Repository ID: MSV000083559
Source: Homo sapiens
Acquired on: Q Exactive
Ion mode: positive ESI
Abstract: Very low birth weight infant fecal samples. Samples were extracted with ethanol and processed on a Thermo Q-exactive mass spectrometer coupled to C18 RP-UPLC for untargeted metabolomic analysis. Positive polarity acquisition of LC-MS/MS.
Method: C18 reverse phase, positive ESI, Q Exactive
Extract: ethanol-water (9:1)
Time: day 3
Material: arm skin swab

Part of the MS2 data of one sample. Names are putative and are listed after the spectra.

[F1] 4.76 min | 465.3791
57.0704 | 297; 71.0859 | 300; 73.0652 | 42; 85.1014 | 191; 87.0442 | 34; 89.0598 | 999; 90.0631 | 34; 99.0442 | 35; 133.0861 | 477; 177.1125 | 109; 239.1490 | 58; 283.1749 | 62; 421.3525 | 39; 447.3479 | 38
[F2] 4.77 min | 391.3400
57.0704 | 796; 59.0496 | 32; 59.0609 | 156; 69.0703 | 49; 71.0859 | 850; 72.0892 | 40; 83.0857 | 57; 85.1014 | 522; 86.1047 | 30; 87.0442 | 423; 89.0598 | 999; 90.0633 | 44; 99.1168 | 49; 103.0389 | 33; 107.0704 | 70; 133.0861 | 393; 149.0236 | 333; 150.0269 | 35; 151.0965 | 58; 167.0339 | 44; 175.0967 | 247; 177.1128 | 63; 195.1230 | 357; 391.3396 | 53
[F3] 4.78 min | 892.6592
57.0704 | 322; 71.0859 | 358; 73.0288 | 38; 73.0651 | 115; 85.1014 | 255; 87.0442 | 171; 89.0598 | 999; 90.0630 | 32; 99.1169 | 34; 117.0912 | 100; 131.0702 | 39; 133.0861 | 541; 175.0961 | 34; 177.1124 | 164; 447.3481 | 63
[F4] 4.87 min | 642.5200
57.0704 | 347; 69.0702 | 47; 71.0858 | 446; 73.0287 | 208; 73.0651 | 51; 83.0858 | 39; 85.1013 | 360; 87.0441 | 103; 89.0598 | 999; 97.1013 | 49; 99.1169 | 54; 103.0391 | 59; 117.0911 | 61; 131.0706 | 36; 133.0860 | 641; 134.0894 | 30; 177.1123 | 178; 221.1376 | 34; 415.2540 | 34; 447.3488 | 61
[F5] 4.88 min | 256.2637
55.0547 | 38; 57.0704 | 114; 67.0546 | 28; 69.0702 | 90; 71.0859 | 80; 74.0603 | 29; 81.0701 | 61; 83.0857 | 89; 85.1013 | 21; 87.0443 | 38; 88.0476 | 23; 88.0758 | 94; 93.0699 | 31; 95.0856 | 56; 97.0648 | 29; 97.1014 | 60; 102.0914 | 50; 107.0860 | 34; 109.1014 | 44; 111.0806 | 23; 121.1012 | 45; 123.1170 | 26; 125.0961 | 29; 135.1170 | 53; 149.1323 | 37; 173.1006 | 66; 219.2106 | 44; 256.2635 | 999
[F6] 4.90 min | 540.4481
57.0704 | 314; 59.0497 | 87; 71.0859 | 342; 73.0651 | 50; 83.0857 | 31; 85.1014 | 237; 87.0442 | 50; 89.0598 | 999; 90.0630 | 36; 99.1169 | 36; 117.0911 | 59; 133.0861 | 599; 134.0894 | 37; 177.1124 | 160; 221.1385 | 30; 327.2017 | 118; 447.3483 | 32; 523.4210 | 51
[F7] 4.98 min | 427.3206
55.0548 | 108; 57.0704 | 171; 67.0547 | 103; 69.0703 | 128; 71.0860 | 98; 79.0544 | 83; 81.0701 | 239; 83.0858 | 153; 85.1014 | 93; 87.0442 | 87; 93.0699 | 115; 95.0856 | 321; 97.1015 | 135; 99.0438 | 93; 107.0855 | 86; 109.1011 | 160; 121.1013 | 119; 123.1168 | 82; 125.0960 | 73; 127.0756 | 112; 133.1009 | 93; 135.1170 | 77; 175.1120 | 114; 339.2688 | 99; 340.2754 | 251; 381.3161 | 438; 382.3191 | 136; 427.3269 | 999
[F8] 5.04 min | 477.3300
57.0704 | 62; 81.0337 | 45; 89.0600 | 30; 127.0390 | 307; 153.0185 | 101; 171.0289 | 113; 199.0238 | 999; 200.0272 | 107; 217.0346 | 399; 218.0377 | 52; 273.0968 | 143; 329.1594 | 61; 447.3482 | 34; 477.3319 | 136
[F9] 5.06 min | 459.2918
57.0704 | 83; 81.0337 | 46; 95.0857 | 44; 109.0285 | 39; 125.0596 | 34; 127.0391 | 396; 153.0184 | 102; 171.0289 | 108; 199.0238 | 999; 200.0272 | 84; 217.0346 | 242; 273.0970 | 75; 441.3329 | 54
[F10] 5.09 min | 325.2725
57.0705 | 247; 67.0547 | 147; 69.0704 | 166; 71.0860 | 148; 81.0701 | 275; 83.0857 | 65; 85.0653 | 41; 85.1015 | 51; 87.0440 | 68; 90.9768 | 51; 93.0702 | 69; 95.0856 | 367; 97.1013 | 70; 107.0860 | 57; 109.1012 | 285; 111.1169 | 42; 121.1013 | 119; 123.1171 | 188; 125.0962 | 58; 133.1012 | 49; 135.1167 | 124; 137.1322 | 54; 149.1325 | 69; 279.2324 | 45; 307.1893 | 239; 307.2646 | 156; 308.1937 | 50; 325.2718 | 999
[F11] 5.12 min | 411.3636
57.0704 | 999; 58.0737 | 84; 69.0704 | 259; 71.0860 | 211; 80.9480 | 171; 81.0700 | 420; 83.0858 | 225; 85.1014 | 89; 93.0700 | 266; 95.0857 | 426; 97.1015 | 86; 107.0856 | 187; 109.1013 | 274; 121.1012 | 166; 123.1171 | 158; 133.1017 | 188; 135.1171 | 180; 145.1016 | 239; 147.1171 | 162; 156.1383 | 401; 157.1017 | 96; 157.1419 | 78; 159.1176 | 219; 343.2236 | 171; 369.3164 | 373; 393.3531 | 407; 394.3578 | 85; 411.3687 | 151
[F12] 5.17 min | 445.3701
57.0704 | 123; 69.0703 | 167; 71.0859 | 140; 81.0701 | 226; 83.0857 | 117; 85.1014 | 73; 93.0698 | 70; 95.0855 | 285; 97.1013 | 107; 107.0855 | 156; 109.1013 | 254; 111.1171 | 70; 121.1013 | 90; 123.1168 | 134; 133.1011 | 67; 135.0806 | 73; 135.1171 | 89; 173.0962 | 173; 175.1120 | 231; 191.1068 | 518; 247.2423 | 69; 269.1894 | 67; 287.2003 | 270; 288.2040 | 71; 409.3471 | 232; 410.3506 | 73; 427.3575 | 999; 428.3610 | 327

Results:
F1 (465.3791): C25H53O7+; most likely C25H52O7 as [M+H]+. No structure assigned. Estimated probability 0.97.
Chance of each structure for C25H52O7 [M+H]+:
  CCCCCCCCCCCCCOCCOCCOCCOCCOCCOCCO: 30%
  CC(C)CCCCCCCCCCOCCOCCOCCOCCOCCOCCO: 12%
  other: 58%
Fragment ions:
  57.0704 = C4H9+
  71.0859 = C5H11+
  73.0652 = C4H9O+
  85.1014 = C6H13+
  239.1490 = C10H23O6+
  283.1749 = C12H27O7+
F2 (391.3400): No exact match. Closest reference: 3,6,9,12-Tetraoxatetracosan-1-ol, CCCCCCCCCCCCOCCOCCOCCOCCO ([M+H]+ 363.3105), shifted by +28.0313 (+C2H4). So [M+H]+ of C22H46O5. Probably C2H4 more (chain two carbons longer, or two methyls); the site is not known. The link is tentative.
Fragment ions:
  57.0704 = C4H9+
  69.0703 = C5H9+
  71.0859 = C5H11+
  83.0857 = C6H11+
  85.1014 = C6H13+
  87.0442 = C4H7O2+
  99.1168 = C7H15+
  107.0704 = C4H11O3+
  151.0965 = C6H15O4+
  195.1230 = C8H19O5+
  391.3396 = C22H47O5+ (precursor)
F3 (892.6592): C44H94NO16+; most likely C44H90O16 as [M+NH4]+. No structure assigned. Estimated probability 0.94.
Chance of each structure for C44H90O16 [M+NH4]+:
  CCCCCCCCCCCCCCOCCOCCOCCOCCOCCOCCOCCOCCOCCOCCOCCOCCOCCOCCOCCO: 30%
  other: 70%
Fragment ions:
  57.0704 = C4H9+
  71.0859 = C5H11+
  73.0651 = C4H9O+
  85.1014 = C6H13+
  87.0442 = C4H7O2+
  89.0598 = C4H9O2+
  117.0912 = C6H13O2+
  133.0861 = C6H13O3+
  177.1124 = C8H17O4+
  447.3481 = C28H47O4+
F4 (642.5200): C33H72NO10+; most likely C33H68O10 as [M+NH4]+. No structure assigned.
Chance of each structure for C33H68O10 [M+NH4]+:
  CCCCCCCCCCCCCCCOCCOCCOCCOCCOCCOCCOCCOCCOCCO: 30%
  other: 70%
Fragment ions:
  57.0704 = C4H9+
  69.0702 = C5H9+
  71.0858 = C5H11+
  73.0287 = C3H5O2+
  73.0651 = C4H9O+
  85.1013 = C6H13+
  87.0441 = C4H7O2+
  89.0598 = C4H9O2+
  97.1013 = C7H13+
  99.1169 = C7H15+
  103.0391 = C4H7O3+
  117.0911 = C6H13O2+
  133.0860 = C6H13O3+
  177.1123 = C8H17O4+
F5 (256.2637): C16H34NO+; most likely C16H33NO as [M+H]+. No structure assigned.
Chance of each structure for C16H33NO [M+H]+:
  Palmitamide, CCCCCCCCCCCCCCCC(N)=O: 23%
  other: 77%
Fragment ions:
  55.0547 = C4H7+
  57.0704 = C4H9+
  67.0546 = C5H7+
  69.0702 = C5H9+
  71.0859 = C5H11+
  74.0603 = C3H8NO+
  81.0701 = C6H9+
  83.0857 = C6H11+
  85.1013 = C6H13+
  88.0758 = C4H10NO+
  93.0699 = C7H9+
  95.0856 = C7H11+
  97.0648 = C6H9O+
  97.1014 = C7H13+
  102.0914 = C5H12NO+
  107.0860 = C8H11+
  109.1014 = C8H13+
  111.0806 = C7H11O+
  123.1170 = C9H15+
  135.1170 = C10H15+
  256.2635 = C16H34NO+ (precursor)
F6 (540.4481): C28H62NO8+; most likely C28H58O8 as [M+NH4]+. No structure assigned. Class: Organooxygen compounds. Estimated probability 0.99.
Chance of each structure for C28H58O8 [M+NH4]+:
  CCCCCCCCCCCCCCOCCOCCOCCOCCOCCOCCOCCO: 48%
  other: 52%
Fragment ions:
  57.0704 = C4H9+
  59.0497 = C3H7O+
  71.0859 = C5H11+
  73.0651 = C4H9O+
  85.1014 = C6H13+
  87.0442 = C4H7O2+
  117.0911 = C6H13O2+
  327.2017 = C14H31O8+
  523.4210 = C28H59O8+ loss of NH3
F7 (427.3206): Unassigned.
F8 (477.3300): Unknown.
F9 (459.2918): Unknown.
F10 (325.2725): Ion formula C20H37O3+; adduct and structure open. Estimated probability 0.95.
Fragment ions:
  57.0705 = C4H9+
  67.0547 = C5H7+
  69.0704 = C5H9+
  71.0860 = C5H11+
  81.0701 = C6H9+
  83.0857 = C6H11+
  85.0653 = C5H9O+
  85.1015 = C6H13+
  87.0440 = C4H7O2+
  93.0702 = C7H9+
  95.0856 = C7H11+
  97.1013 = C7H13+
  107.0860 = C8H11+
  109.1012 = C8H13+
  111.1169 = C8H15+
  123.1171 = C9H15+
  133.1012 = C10H13+
  135.1167 = C10H15+
  137.1322 = C10H17+
  149.1325 = C11H17+
  279.2324 = C18H31O2+ loss of C2H6O
  307.2646 = C20H35O2+ loss of H2O
  325.2718 = C20H37O3+ (precursor)
F11 (411.3636): Ion formula C29H47O+; adduct and structure open. Estimated probability 0.99.
Fragment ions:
  57.0704 = C4H9+
  69.0704 = C5H9+
  71.0860 = C5H11+
  81.0700 = C6H9+
  83.0858 = C6H11+
  85.1014 = C6H13+
  93.0700 = C7H9+
  95.0857 = C7H11+
  97.1015 = C7H13+
  107.0856 = C8H11+
  109.1013 = C8H13+
  123.1171 = C9H15+
  133.1017 = C10H13+
  135.1171 = C10H15+
  145.1016 = C11H13+
  147.1171 = C11H15+
  157.1017 = C12H13+
  159.1176 = C12H15+
  369.3164 = C26H41O+ loss of C3H6
  393.3531 = C29H45+ loss of H2O
F12 (445.3701): C29H49O3+; most likely C29H48O3 as [M+H]+. No structure assigned.
Fragment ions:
  57.0704 = C4H9+
  69.0703 = C5H9+
  71.0859 = C5H11+
  81.0701 = C6H9+
  83.0857 = C6H11+
  85.1014 = C6H13+
  93.0698 = C7H9+
  95.0855 = C7H11+
  97.1013 = C7H13+
  107.0855 = C8H11+
  109.1013 = C8H13+
  111.1171 = C8H15+
  123.1168 = C9H15+
  133.1011 = C10H13+
  135.0806 = C9H11O+
  135.1171 = C10H15+
  173.0962 = C12H13O+
  175.1120 = C12H15O+
  191.1068 = C12H15O2+
  247.2423 = C18H31+
  287.2003 = C19H27O2+
  409.3471 = C29H45O+ loss of 2 H2O
  427.3575 = C29H47O2+ loss of H2O
